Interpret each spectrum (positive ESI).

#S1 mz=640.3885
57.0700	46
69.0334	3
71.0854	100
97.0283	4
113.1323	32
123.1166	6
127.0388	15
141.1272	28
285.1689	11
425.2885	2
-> Fragment formulas: 71.0854 C5H11+, 57.0700 C4H9+. Likely formula C30H54O13 ([M+NH4]+, ion C30H58NO13+). Class: Saccharolipids. (p = 0.95). It comes off at 19.8 min.

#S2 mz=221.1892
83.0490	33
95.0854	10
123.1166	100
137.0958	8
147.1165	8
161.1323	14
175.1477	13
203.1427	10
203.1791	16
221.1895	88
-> Fragment formulas: 123.1166 C9H15+, 83.0490 C5H7O+. Likely formula C15H24O ([M+H]+, ion C15H25O+). (p = 0.84). It comes off at 19.8 min.
Possible structures for C15H24O [M+H]+ (probability): 2-methyl-6-(4-methylcyclohexen-1-yl)hept-2-en-4-one, CC(C)=CC(=O)CC(C)C1=CCC(C)CC1 (5%); CC(C)=CC(=O)CC1C=C(C)CCC1(C)C (4%); b-Caryophyllene oxide, C=C1CCC2OC2(C)CCC2C1CC2(C)C (4%); other (87%)

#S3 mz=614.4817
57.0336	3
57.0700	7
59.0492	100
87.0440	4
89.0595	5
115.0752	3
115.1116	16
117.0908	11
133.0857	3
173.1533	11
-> Fragments: 115.1116 C7H15O+, 59.0492 C3H7O+. Likely formula C31H64O10 ([M+NH4]+, ion C31H68NO10+). Class: Organooxygen compounds. (p = 0.94). It comes off at 19.9 min.
Possible structures for C31H64O10 [M+NH4]+ (probability): CCCCOCC(C)OCC(C)OCC(C)OCC(C)OCC(C)OCC(C)OCC(C)OCC(C)OCC(C)O (46%); CCCCOC(C)COC(C)COC(C)COC(C)COC(C)COC(C)COC(C)COC(C)COC(C)CO (9%); other (45%)

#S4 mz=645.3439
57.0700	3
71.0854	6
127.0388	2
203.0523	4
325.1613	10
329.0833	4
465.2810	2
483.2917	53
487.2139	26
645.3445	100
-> Assigned ions: 487.2139 C21H36NaO11+, 325.1613 C15H26NaO6+. Likely formula C30H54O13 ([M+Na]+, ion C30H54NaO13+). Class: Saccharolipids. (p = 0.99). It comes off at 19.8 min.

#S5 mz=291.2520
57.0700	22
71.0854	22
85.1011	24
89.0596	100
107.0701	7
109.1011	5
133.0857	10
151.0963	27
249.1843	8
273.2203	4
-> Fragments: 151.0963 C6H15O4+, 85.1011 C6H13+, 71.0854 C5H11+, 57.0700 C4H9+. Likely formula C16H34O4 ([M+H]+, ion C16H35O4+). Class: Organooxygen compounds. (p = 0.93). It comes off at 19.8 min.
Possible structures for C16H34O4 [M+H]+ (probability): 2-[2-(2-decoxyethoxy)ethoxy]ethanol, CCCCCCCCCCOCCOCCOCCO (30%); 2-[2-[2-(8-methylnonoxy)ethoxy]ethoxy]ethanol, CC(C)CCCCCCCOCCOCCOCCO (16%); 2-[2-[2-(7-methylnonoxy)ethoxy]ethoxy]ethanol, CCC(C)CCCCCCOCCOCCOCCO (6%); 2-[2-[2-(3-methylnonoxy)ethoxy]ethoxy]ethanol, CCCCCCC(C)CCOCCOCCOCCO (6%); other (42%)

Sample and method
Instrument: Q Exactive HF
Material: river surface water
Setting: river, Luxembourg monitoring
Method: LC-HRMS Q Exactive HF, positive mode
Extract: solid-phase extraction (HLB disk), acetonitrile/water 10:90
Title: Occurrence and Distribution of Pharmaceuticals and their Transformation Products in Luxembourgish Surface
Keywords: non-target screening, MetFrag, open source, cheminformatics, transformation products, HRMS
